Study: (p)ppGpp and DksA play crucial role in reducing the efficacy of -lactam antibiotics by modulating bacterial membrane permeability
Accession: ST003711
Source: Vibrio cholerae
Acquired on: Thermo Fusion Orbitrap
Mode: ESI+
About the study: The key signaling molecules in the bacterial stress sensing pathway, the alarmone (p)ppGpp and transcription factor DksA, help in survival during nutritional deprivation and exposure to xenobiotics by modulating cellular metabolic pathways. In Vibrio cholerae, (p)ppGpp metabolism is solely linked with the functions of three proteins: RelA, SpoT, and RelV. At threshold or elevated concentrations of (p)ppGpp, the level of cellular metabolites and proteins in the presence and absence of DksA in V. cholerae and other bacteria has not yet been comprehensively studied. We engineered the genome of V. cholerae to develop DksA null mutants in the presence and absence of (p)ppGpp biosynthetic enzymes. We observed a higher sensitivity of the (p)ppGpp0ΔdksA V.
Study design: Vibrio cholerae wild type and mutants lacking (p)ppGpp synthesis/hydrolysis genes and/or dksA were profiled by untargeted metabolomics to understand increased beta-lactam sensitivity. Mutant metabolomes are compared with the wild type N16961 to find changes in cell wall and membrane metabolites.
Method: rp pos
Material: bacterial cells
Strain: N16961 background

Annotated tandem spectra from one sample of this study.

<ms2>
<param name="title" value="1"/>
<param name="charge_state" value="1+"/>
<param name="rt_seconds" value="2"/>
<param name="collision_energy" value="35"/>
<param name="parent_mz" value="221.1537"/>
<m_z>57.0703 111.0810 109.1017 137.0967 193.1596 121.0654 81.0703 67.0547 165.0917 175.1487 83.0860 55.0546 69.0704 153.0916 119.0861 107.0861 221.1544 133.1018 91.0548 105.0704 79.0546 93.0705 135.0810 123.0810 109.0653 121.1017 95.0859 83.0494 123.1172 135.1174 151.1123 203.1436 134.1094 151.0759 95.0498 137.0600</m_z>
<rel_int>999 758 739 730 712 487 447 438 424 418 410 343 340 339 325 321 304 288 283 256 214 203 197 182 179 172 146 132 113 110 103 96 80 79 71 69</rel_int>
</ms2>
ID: Composition C14H21O2+; not identified further. Estimated probability 1.00.
Assigned peaks: 55.0546 C4H7+ | 57.0703 C4H9+ | 67.0547 C5H7+ | 69.0704 C5H9+ | 79.0546 C6H7+ | 81.0703 C6H9+ | 83.0494 C5H7O+ | 83.0860 C6H11+ | 91.0548 C7H7+ | 93.0705 C7H9+ | 95.0498 C6H7O+ | 95.0859 C7H11+ | 105.0704 C8H9+ | 107.0861 C8H11+ | 109.0653 C7H9O+ | 109.1017 C8H13+ | 111.0810 C7H11O+ | 119.0861 C9H11+ | 121.0654 C8H9O+ | 121.1017 C9H13+ | 123.0810 C8H11O+ (C6H10O lost) | 123.1172 C9H15+ (C5H6O2 lost) | 133.1018 C10H13+ (C4H8O2 lost) | 135.0810 C9H11O+ (C5H10O lost) | 135.1174 C10H15+ (C4H6O2 lost) | 137.0600 C8H9O2+ (C6H12 lost) | 137.0967 C9H13O+ (C5H8O lost) | 151.0759 C9H11O2+ (C5H10 lost) | 151.1123 C10H15O+ (C4H6O lost) | 153.0916 C9H13O2+ (C5H8 lost) | 165.0917 C10H13O2+ (C4H8 lost) | 175.1487 C13H19+ (CH2O2 lost) | 193.1596 C13H21O+ (CO lost) | 203.1436 C14H19O+ (H2O lost) | 221.1544 precursor

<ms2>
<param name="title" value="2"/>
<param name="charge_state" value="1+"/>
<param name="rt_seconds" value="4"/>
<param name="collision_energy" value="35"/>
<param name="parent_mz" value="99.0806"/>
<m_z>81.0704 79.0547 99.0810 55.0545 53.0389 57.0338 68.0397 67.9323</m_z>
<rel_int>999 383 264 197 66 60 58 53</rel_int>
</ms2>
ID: C6H11O+; most likely C6H10O as [M+H]+. No structure assigned. Estimated probability 0.78.
Chance of each structure for C6H10O [M+H]+: Cyclohexanone, O=C1CCCCC1: 21% | 3-methylcyclopentanone, CC1CCC(=O)C1: 8% | 4-hexen-3-one, CC=CC(=O)CC: 7% | something else: 64%
Assigned peaks: 53.0389 C4H5+ (C2H6O lost) | 55.0545 C4H7+ (C2H4O lost) | 57.0338 C3H5O+ (C3H6 lost) | 81.0704 C6H9+ (H2O lost) | 99.0810 precursor

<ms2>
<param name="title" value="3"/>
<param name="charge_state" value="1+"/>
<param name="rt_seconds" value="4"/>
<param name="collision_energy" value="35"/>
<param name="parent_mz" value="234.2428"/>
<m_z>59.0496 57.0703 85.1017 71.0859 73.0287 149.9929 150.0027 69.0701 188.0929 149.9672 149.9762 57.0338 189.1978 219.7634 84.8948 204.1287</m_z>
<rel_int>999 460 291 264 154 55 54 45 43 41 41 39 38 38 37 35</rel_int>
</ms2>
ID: C13H32NO2+; most likely C13H28O2 as [M+NH4]+. No structure assigned. Class: Organooxygen compounds. Estimated probability 0.91.
Assigned peaks: 57.0703 C4H9+ | 59.0496 C3H7O+ | 69.0701 C5H9+ | 71.0859 C5H11+ | 85.1017 C6H13+

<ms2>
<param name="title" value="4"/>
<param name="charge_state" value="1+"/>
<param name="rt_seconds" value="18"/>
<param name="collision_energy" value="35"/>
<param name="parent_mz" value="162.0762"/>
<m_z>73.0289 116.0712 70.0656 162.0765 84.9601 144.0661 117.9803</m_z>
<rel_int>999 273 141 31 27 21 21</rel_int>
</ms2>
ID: Composition C6H12NO4+; not identified further. Estimated probability 0.99.
Assigned peaks: 70.0656 C4H8N+ (C2H4O4 lost) | 73.0289 C3H5O2+ (C3H7NO2 lost) | 116.0712 C5H10NO2+ (CH2O2 lost) | 162.0765 precursor

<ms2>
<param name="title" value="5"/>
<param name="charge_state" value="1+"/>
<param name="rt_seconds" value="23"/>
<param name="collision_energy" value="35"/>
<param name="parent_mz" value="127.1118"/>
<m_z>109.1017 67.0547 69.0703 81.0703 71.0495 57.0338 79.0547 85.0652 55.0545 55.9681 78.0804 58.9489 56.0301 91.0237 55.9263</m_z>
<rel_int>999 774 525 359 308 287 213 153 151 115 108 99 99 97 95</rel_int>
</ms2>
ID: C8H15O+; most likely C8H14O as [M+H]+. No structure assigned. Estimated probability 0.92.
Assigned peaks: 55.0545 C4H7+ (C4H8O lost) | 57.0338 C3H5O+ (C5H10 lost) | 67.0547 C5H7+ (C3H8O lost) | 69.0703 C5H9+ (C3H6O lost) | 71.0495 C4H7O+ (C4H8 lost) | 79.0547 C6H7+ (C2H8O lost) | 81.0703 C6H9+ (C2H6O lost) | 85.0652 C5H9O+ (C3H6 lost) | 109.1017 C8H13+ (H2O lost)

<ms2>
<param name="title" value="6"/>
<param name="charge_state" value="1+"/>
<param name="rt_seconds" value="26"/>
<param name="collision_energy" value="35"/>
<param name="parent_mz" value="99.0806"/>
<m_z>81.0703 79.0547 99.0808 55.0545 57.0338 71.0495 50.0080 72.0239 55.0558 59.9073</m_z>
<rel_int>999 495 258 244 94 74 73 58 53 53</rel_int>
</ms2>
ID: C6H11O+; most likely C6H10O as [M+H]+. No structure assigned. Estimated probability 0.77.
Chance of each structure for C6H10O [M+H]+: Cyclohexanone, O=C1CCCCC1: 21% | 3-methylcyclopentanone, CC1CCC(=O)C1: 8% | 4-hexen-3-one, CC=CC(=O)CC: 7% | something else: 64%
Assigned peaks: 55.0545 C4H7+ (C2H4O lost) | 57.0338 C3H5O+ (C3H6 lost) | 71.0495 C4H7O+ (C2H4 lost) | 81.0703 C6H9+ (H2O lost) | 99.0808 precursor

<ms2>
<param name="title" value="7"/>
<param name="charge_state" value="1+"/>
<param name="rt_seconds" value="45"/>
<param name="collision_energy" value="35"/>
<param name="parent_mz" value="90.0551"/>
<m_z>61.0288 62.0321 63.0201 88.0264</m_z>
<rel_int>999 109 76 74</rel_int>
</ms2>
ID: Composition C3H8NO2+; not identified further. Estimated probability 1.00.
Assigned peaks: 61.0288 C2H5O2+ (CH3N lost)

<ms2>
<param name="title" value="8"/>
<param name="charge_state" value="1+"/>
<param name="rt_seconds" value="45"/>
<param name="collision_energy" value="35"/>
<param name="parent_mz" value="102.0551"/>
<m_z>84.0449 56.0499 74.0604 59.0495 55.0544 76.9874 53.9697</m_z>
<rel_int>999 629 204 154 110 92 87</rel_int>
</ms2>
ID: Composition C4H8NO2+; not identified further. May be an in-source fragment. Estimated probability 1.00.
Assigned peaks: 56.0499 C3H6N+ (CH2O2 lost) | 59.0495 C3H7O+ (HNCO lost) | 74.0604 C3H8NO+ (CO lost) | 84.0449 C4H6NO+ (H2O lost)

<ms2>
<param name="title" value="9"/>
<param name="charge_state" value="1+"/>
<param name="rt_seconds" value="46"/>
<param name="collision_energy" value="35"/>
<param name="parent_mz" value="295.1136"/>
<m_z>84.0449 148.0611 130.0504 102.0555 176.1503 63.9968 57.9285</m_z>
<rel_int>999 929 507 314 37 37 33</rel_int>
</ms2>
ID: Composition C10H19N2O8+; not identified further. Class: Carboxylic acids and derivatives. Estimated probability 1.00.
Assigned peaks: 84.0449 C4H6NO+ | 102.0555 C4H8NO2+ | 130.0504 C5H8NO3+ | 148.0611 C5H10NO4+

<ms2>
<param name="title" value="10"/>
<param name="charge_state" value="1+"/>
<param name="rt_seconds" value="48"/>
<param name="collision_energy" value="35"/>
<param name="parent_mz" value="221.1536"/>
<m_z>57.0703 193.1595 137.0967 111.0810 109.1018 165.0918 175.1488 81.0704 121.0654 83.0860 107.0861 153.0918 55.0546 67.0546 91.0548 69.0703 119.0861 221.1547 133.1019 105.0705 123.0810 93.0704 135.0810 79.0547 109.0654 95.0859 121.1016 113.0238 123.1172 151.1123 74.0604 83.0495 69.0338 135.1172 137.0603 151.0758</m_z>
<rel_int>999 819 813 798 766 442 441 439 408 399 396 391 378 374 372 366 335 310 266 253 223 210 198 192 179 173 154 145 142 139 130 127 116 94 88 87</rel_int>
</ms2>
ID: Composition C14H21O2+; not identified further. Estimated probability 1.00.
Assigned peaks: 55.0546 C4H7+ | 57.0703 C4H9+ | 67.0546 C5H7+ | 69.0338 C4H5O+ | 69.0703 C5H9+ | 79.0547 C6H7+ | 81.0704 C6H9+ | 83.0495 C5H7O+ | 83.0860 C6H11+ | 91.0548 C7H7+ | 93.0704 C7H9+ | 95.0859 C7H11+ | 105.0705 C8H9+ | 107.0861 C8H11+ | 109.0654 C7H9O+ | 109.1018 C8H13+ | 111.0810 C7H11O+ | 119.0861 C9H11+ | 121.0654 C8H9O+ | 121.1016 C9H13+ | 123.0810 C8H11O+ (C6H10O lost) | 123.1172 C9H15+ (C5H6O2 lost) | 133.1019 C10H13+ (C4H8O2 lost) | 135.0810 C9H11O+ (C5H10O lost) | 135.1172 C10H15+ (C4H6O2 lost) | 137.0603 C8H9O2+ (C6H12 lost) | 137.0967 C9H13O+ (C5H8O lost) | 151.0758 C9H11O2+ (C5H10 lost) | 151.1123 C10H15O+ (C4H6O lost) | 153.0918 C9H13O2+ (C5H8 lost) | 165.0918 C10H13O2+ (C4H8 lost) | 175.1488 C13H19+ (CH2O2 lost) | 193.1595 C13H21O+ (CO lost) | 221.1547 precursor

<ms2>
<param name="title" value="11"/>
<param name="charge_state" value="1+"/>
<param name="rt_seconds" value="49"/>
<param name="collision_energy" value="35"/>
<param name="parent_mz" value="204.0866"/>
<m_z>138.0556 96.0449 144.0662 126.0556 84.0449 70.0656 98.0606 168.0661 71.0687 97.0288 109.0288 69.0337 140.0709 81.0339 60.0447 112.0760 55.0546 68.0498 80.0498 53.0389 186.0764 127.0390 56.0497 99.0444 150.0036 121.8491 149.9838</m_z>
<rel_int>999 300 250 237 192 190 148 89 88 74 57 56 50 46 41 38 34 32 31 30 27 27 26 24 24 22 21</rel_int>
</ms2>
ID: Composition C8H14NO5+; not identified further. Class: Organooxygen compounds. Estimated probability 1.00.
Assigned peaks: 60.0447 C2H6NO+ | 69.0337 C4H5O+ | 70.0656 C4H8N+ | 81.0339 C5H5O+ | 84.0449 C4H6NO+ | 96.0449 C5H6NO+ | 97.0288 C5H5O2+ | 98.0606 C5H8NO+ | 109.0288 C6H5O2+ (C2H9NO3 lost) | 126.0556 C6H8NO2+ (C2H6O3 lost) | 138.0556 C7H8NO2+ (CH6O3 lost) | 140.0709 C7H10NO2+ (CH2O2 + H2O lost) | 144.0662 C6H10NO3+ (C2H4O2 lost) | 168.0661 C8H10NO3+ (2 H2O lost)

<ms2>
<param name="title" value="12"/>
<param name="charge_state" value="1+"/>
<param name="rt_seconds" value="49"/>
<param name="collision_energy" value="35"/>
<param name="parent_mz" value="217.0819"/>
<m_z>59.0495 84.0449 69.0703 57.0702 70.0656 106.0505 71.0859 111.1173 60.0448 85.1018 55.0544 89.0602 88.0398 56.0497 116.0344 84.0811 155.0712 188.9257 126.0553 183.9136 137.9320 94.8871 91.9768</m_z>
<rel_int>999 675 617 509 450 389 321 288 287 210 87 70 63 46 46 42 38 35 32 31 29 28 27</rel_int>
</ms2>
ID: Composition C8H13N2O5+; not identified further. Estimated probability 0.96.
Assigned peaks: 55.0544 C4H7+ | 56.0497 C3H6N+ | 57.0702 C4H9+ | 59.0495 C3H7O+ | 60.0448 C2H6NO+ | 69.0703 C5H9+ | 70.0656 C4H8N+ | 71.0859 C5H11+ | 84.0449 C4H6NO+ | 84.0811 C5H10N+ | 85.1018 C6H13+ | 88.0398 C3H6NO2+ | 89.0602 C4H9O2+ | 106.0505 C3H8NO3+ | 116.0344 C4H6NO3+

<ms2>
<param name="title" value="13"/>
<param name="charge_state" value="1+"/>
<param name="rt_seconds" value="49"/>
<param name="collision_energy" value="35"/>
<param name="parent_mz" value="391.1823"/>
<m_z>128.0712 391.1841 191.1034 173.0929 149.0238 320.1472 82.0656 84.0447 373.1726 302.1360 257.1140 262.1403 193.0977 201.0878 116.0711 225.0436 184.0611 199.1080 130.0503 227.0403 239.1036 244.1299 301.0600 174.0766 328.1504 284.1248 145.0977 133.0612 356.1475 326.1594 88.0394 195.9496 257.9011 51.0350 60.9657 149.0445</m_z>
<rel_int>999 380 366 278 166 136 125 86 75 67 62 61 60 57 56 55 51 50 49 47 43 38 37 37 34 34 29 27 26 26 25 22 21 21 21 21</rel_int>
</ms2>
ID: C15H27N4O8+; most likely C15H26N4O8 as [M+H]+. No structure assigned. Class: Carboxylic acids and derivatives. Estimated probability 0.99.
Chance of each structure for C15H26N4O8 [M+H]+: alanyl-gamma-glutamyl-meso-diaminopimelic acid, CC(N)C(=O)NC(CCC(=O)NC(CCCC(N)C(=O)O)C(=O)O)C(=O)O: 48% | CC(NC(=O)C(CCCC(N)C(=O)O)NC(=O)CCC(N)C(=O)O)C(=O)O: 7% | something else: 45%
Assigned peaks: 82.0656 C5H8N+ | 84.0447 C4H6NO+ | 116.0711 C5H10NO2+ | 128.0712 C6H10NO2+ | 130.0503 C5H8NO3+ | 149.0238 C8H5O3+ | 173.0929 C7H13N2O3+ | 184.0611 C8H10NO4+ | 191.1034 C7H15N2O4+ | 193.0977 C10H13N2O2+ | 199.1080 C9H15N2O3+ | 201.0878 C8H13N2O4+ | 239.1036 C11H15N2O4+ | 257.1140 C11H17N2O5+ | 262.1403 C10H20N3O5+ | 302.1360 C12H20N3O6+ (C3H7NO2 lost) | 320.1472 C12H22N3O7+ (C3H5NO lost) | 373.1726 C15H25N4O7+ (H2O lost) | 391.1841 precursor

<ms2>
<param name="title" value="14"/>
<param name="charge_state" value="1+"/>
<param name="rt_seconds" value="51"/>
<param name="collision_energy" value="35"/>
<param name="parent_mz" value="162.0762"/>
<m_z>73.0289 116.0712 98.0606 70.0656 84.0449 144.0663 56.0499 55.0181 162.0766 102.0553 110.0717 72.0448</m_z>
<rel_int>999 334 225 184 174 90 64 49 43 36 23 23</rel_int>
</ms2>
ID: Composition C6H12NO4+; not identified further. Estimated probability 0.99.
Assigned peaks: 55.0181 C3H3O+ | 56.0499 C3H6N+ | 70.0656 C4H8N+ (C2H4O4 lost) | 73.0289 C3H5O2+ (C3H7NO2 lost) | 84.0449 C4H6NO+ (C2H6O3 lost) | 98.0606 C5H8NO+ (CH2O2 + H2O lost) | 116.0712 C5H10NO2+ (CH2O2 lost) | 144.0663 C6H10NO3+ (H2O lost) | 162.0766 precursor

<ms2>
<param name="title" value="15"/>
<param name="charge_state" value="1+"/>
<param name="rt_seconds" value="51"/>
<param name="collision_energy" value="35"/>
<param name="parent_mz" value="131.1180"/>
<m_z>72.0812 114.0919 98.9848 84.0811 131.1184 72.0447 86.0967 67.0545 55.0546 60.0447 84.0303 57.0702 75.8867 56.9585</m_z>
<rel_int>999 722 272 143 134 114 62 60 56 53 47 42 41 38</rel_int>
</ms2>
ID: [M+H]+ of C6H14N2O. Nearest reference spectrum N-acetylputrescine, CC(=O)NCCCCN; the fit is partial, so an isomer is as likely. Class: Organic acids and derivatives / Carboximidic acids and derivatives.
Assigned peaks: 55.0546 C4H7+ (C2H8N2O lost) | 60.0447 C2H6NO+ (C4H9N lost) | 72.0447 C3H6NO+ (C3H9N lost) | 72.0812 C4H10N+ (C2H5NO lost) | 114.0919 C6H12NO+ (NH3 lost) | 131.1184 precursor

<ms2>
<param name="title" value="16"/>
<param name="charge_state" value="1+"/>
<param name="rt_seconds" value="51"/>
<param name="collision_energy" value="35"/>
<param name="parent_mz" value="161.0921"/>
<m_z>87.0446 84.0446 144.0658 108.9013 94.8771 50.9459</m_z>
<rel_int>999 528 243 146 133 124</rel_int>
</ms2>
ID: Composition C6H13N2O3+; not identified further. Estimated probability 0.99.
Assigned peaks: 84.0446 C4H6NO+ (C2H7NO2 lost) | 87.0446 C4H7O2+ (C2H6N2O lost) | 144.0658 C6H10NO3+ (NH3 lost)

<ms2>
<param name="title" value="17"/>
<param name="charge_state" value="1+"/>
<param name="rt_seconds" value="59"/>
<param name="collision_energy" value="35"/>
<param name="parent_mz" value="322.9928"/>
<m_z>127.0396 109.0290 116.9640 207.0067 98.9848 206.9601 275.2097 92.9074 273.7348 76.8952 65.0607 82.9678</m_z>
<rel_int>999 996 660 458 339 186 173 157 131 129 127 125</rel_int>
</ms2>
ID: Composition C6H13O11P2+; not identified further. Class: Organooxygen compounds. Estimated probability 0.99.
Chance of each structure: Fosfructose, O=P(O)(O)OCC1OC(O)(COP(=O)(O)O)C(O)C1O as [M+H-H2O]+: 30% | 1,6-di-O-phosphono-fructose, O=C(COP(=O)(O)O)C(O)C(O)C(O)COP(=O)(O)O as [M+H-H2O]+: 6% | Glucose-1,6-diphosphate, O=P(O)(O)OCC1OC(OP(=O)(O)O)C(O)C(O)C1O as [M+H-H2O]+: 4% | O=P(O)(O)OCC1OC2(COP(=O)(O)O2)C(O)C1O as [M+H]+: 3% | something else: 57%
Assigned peaks: 98.9848 H4O4P+ | 109.0290 C6H5O2+ | 127.0396 C6H7O3+

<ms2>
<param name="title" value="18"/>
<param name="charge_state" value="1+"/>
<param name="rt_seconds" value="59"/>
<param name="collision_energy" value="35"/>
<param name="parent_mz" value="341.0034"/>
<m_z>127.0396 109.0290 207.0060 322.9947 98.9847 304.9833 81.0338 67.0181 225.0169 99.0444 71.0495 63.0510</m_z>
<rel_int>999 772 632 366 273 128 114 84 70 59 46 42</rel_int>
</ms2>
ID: C6H15O12P2+; most likely C6H14O12P2 as [M+H]+. No structure assigned. Class: Organooxygen compounds. Estimated probability 0.98.
Chance of each structure for C6H14O12P2 [M+H]+: 1,6-di-O-phosphono-fructose, O=C(COP(=O)(O)O)C(O)C(O)C(O)COP(=O)(O)O: 16% | Fosfructose, O=P(O)(O)OCC1OC(O)(COP(=O)(O)O)C(O)C1O: 14% | 1D-Myo-inositol 1,3-bisphosphate, O=P(O)(O)OC1C(O)C(O)C(O)C(OP(=O)(O)O)C1O: 9% | Glucose-1,6-diphosphate, O=P(O)(O)OCC1OC(OP(=O)(O)O)C(O)C(O)C1O: 7% | O=P(O)(O)OCC1OC(O)C(OP(=O)(O)O)C(O)C1O (in silico): 4% | something else: 50%
Assigned peaks: 67.0181 C4H3O+ | 71.0495 C4H7O+ | 81.0338 C5H5O+ | 98.9847 H4O4P+ | 99.0444 C5H7O2+ | 109.0290 C6H5O2+ | 127.0396 C6H7O3+ | 304.9833 C6H11O10P2+ (2 H2O lost) | 322.9947 C6H13O11P2+ (H2O lost)
